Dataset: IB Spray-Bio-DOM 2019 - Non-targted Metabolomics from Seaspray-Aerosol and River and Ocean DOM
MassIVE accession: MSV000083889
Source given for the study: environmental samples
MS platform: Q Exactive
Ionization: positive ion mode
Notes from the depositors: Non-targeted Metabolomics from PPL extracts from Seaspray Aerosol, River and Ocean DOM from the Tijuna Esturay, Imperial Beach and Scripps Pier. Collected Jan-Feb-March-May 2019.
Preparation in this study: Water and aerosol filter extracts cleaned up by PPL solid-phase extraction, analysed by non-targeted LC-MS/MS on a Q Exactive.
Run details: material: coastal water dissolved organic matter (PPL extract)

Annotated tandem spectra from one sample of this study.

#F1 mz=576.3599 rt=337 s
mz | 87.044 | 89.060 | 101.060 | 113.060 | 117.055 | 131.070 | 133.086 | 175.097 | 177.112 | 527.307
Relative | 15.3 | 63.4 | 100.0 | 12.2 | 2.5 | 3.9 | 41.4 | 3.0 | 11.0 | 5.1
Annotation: Ion C25H54NO13+, likely [M+NH4]+ of C25H50O13; structure open. Confidence 0.98.
Possible structures for C25H50O13 [M+NH4]+ (probability): COC(=O)CCCOCCOCCOCCOCCOCCOCCOCCOCCOCCOCCO (in silico) (7%) | CCOC(=O)CCOCCOCCOCCOCCOCCOCCOCCOCCOCCOCCO (5%) | COCCOCCOCCOCCOCCOCCOCCOCCOCCOCCOCCC(=O)OC (3%) | something else (85%)
Peak assignments: 87.044 C4H7O2+ | 89.060 C4H9O2+ | 101.060 C5H9O2+ | 113.060 C6H9O2+ | 177.112 C8H17O4+ | 527.307 C24H47O12+ (loss of CH7NO)

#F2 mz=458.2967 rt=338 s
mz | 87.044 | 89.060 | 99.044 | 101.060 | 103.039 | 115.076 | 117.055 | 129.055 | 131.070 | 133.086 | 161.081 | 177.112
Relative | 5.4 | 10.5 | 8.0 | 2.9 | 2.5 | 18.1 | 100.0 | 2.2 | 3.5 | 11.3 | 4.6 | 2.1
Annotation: Ion C20H44NO10+, likely [M+NH4]+ of C20H40O10; structure open. Class: Carboxylic acids and derivatives. Confidence 0.97.
Possible structures for C20H40O10 [M+NH4]+ (probability): COC(=O)COCCOCCOCCOCCOCCOCCOCCOC(C)C (14%) | CCOC(=O)CCOCCOCCOCCOCCOCCOCCOCCOC (4%) | CCOCCOCCOCCOCCOCCOCCOCCOCCC(=O)OC (3%) | something else (79%)
Peak assignments: 87.044 C4H7O2+ | 89.060 C4H9O2+ | 99.044 C5H7O2+ | 115.076 C6H11O2+ | 117.055 C5H9O3+ | 161.081 C7H13O4+

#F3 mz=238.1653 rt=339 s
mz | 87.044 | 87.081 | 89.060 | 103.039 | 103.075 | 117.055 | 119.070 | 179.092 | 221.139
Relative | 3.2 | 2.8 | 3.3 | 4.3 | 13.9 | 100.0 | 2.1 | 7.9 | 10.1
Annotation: The ion is C10H24NO5+. Class: Carboxylic acids and derivatives. Confidence 1.00.
Peak assignments: 103.039 C4H7O3+ | 103.075 C5H11O2+ | 117.055 C5H9O3+ | 179.092 C7H15O5+ (loss of C3H9N) | 221.139 C10H21O5+ (loss of NH3)

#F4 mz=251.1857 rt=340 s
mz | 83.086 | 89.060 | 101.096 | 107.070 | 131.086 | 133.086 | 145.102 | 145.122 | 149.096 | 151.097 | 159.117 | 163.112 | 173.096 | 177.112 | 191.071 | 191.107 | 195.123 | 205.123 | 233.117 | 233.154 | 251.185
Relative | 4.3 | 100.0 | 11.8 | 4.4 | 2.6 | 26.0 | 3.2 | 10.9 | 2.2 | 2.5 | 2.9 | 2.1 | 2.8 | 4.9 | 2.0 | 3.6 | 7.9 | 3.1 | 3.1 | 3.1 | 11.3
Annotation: Level 3: C12H26O5 | [M+H]+ | Tetraethyleneglycol monobutyl ether or isomer | C(O)COCCOCCOCCOCCCC.
Peak assignments: 83.086 C6H11+ | 89.060 C4H9O2+ | 101.096 C6H13O+ | 107.070 C4H11O3+ | 145.122 C8H17O2+ | 151.097 C6H15O4+ | 177.112 C8H17O4+ (loss of C4H10O) | 195.123 C8H19O5+ (loss of C4H8) | 251.185 C12H27O5+ precursor

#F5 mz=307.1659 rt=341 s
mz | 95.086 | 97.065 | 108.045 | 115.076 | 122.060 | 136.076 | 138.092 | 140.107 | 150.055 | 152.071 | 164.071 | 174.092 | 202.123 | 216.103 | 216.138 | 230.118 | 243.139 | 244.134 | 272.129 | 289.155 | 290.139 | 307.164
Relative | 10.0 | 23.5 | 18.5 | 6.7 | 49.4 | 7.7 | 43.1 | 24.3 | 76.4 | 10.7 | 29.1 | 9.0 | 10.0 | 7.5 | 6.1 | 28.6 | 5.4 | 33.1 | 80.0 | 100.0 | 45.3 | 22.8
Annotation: The ion is C16H23N2O4+. Confidence 0.98.
Peak assignments: 95.086 C7H11+ | 97.065 C6H9O+ | 108.045 C6H6NO+ | 115.076 C6H11O2+ | 122.060 C7H8NO+ | 136.076 C8H10NO+ | 138.092 C8H12NO+ | 140.107 C8H14NO+ | 150.055 C8H8NO2+ | 152.071 C8H10NO2+ | 164.071 C9H10NO2+ | 174.092 C11H12NO+ | 202.123 C13H16NO+ | 216.103 C13H14NO2+ (loss of C3H9NO2) | 216.138 C14H18NO+ (loss of C2H5NO3) | 230.118 C14H16NO2+ (loss of C2H7NO2) | 244.134 C15H18NO2+ (loss of CH5NO2) | 272.129 C16H18NO3+ (loss of H2O + NH3) | 289.155 C16H21N2O3+ (loss of H2O) | 290.139 C16H20NO4+ (loss of NH3) | 307.164 C16H23N2O4+ precursor

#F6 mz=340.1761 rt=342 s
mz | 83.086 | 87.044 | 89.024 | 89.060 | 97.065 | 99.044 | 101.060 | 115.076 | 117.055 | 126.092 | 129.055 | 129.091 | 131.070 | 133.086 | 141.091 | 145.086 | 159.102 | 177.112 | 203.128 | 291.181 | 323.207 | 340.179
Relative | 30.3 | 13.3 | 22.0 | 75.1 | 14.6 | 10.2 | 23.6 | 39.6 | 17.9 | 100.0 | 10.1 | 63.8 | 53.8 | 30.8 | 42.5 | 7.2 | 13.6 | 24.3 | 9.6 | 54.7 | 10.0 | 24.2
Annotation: The ion is C17H26NO6+. Confidence 0.95.
Peak assignments: 83.086 C6H11+ | 87.044 C4H7O2+ | 89.024 C3H5O3+ | 89.060 C4H9O2+ | 97.065 C6H9O+ | 99.044 C5H7O2+ | 101.060 C5H9O2+ | 115.076 C6H11O2+ | 117.055 C5H9O3+ | 129.055 C6H9O3+ | 129.091 C7H13O2+ | 131.070 C6H11O3+ | 141.091 C8H13O2+ | 145.086 C7H13O3+ | 159.102 C8H15O3+ | 177.112 C8H17O4+ | 203.128 C10H19O4+ | 340.179 C17H26NO6+ precursor

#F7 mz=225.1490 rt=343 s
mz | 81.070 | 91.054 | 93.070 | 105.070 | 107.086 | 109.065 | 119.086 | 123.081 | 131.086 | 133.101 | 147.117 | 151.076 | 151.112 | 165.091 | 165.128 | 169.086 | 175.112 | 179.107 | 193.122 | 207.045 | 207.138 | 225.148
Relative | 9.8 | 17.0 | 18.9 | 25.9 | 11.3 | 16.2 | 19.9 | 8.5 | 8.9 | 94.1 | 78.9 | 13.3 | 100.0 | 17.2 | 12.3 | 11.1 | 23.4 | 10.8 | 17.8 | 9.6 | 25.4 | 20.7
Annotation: Ion C13H21O3+, likely [M+H]+ of C13H20O3; structure open. Confidence 0.96.
Possible structures for C13H20O3 [M+H]+ (probability): Methyl jasmonate, CCC=CCC1C(=O)CCC1CC(=O)OC (22%) | something else (78%)
Peak assignments: 81.070 C6H9+ | 91.054 C7H7+ | 93.070 C7H9+ | 105.070 C8H9+ | 107.086 C8H11+ | 109.065 C7H9O+ | 119.086 C9H11+ | 123.081 C8H11O+ | 131.086 C10H11+ (loss of C3H10O3) | 147.117 C11H15+ (loss of C2H6O3) | 151.076 C9H11O2+ (loss of C4H10O) | 151.112 C10H15O+ (loss of C3H6O2) | 165.091 C10H13O2+ (loss of C3H8O) | 165.128 C11H17O+ (loss of C2H4O2) | 169.086 C9H13O3+ (loss of C4H8) | 175.112 C12H15O+ (loss of CH6O2) | 179.107 C11H15O2+ (loss of C2H6O) | 193.122 C12H17O2+ (loss of CH4O) | 207.138 C13H19O2+ (loss of H2O) | 225.148 C13H21O3+ precursor

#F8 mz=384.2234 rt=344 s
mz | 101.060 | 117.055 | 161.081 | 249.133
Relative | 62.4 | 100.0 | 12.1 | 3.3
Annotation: Ion C16H34NO9+, likely [M+NH4]+ of C16H30O9; structure open. Confidence 0.94.
Possible structures for C16H30O9 [M+NH4]+ (probability): CCOC(=O)CCOCCOCCOCCOCCOCC(=O)OC (10%) | COC(=O)COCCOCCOCCOCCOCCOCC(C)=O (in silico) (5%) | something else (85%)
Peak assignments: 101.060 C5H9O2+ | 117.055 C5H9O3+ | 161.081 C7H13O4+

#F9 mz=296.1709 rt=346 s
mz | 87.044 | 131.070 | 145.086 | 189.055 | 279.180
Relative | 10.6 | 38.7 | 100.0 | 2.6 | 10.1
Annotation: Ion C12H26NO7+, likely [M+NH4]+ of C12H22O7; structure open. Confidence 0.96.
Peak assignments: 87.044 C4H7O2+ | 131.070 C6H11O3+ | 145.086 C7H13O3+

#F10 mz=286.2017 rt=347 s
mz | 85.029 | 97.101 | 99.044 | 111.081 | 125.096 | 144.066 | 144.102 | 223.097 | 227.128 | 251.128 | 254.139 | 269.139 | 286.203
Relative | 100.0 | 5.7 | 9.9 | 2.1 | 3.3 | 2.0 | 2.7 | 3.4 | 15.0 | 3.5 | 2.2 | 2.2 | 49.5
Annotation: Lipid: CAR 8:1 (C15H27NO4, [M+H]+).
Peak assignments: 85.029 C4H5O2+ | 97.101 C7H13+ | 99.044 C5H7O2+ | 227.128 C12H19O4+ (loss of C3H9N) | 286.203 C15H28NO4+ precursor

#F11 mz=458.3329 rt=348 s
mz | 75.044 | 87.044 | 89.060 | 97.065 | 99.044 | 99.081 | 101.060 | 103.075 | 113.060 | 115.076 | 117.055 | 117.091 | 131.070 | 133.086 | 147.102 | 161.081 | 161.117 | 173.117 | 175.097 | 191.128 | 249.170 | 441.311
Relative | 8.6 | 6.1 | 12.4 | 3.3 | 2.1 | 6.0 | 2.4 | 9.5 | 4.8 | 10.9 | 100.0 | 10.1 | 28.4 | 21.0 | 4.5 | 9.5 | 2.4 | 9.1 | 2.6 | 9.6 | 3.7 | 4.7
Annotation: Ion C21H48NO9+, likely [M+NH4]+ of C21H44O9; structure open. Confidence 0.97.
Peak assignments: 75.044 C3H7O2+ | 87.044 C4H7O2+ | 89.060 C4H9O2+ | 99.081 C6H11O+ | 103.075 C5H11O2+ | 113.060 C6H9O2+ | 115.076 C6H11O2+ | 117.055 C5H9O3+ | 117.091 C6H13O2+ | 131.070 C6H11O3+ | 147.102 C7H15O3+ | 161.081 C7H13O4+ | 173.117 C9H17O3+ | 191.128 C9H19O4+

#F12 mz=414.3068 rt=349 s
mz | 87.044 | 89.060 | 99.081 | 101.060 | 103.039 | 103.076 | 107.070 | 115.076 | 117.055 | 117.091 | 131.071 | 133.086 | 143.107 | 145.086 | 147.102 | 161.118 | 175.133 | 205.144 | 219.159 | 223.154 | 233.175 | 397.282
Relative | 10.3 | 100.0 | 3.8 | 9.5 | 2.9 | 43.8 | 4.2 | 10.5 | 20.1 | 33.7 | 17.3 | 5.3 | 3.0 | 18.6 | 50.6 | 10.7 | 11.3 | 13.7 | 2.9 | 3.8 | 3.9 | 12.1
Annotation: Ion C19H44NO8+, likely [M+NH4]+ of C19H40O8; structure open. Class: Organooxygen compounds. Confidence 0.93.
Peak assignments: 87.044 C4H7O2+ | 89.060 C4H9O2+ | 101.060 C5H9O2+ | 103.076 C5H11O2+ | 107.070 C4H11O3+ | 115.076 C6H11O2+ | 117.055 C5H9O3+ | 117.091 C6H13O2+ | 131.071 C6H11O3+ | 145.086 C7H13O3+ | 147.102 C7H15O3+ | 161.118 C8H17O3+ | 175.133 C9H19O3+ | 205.144 C10H21O4+
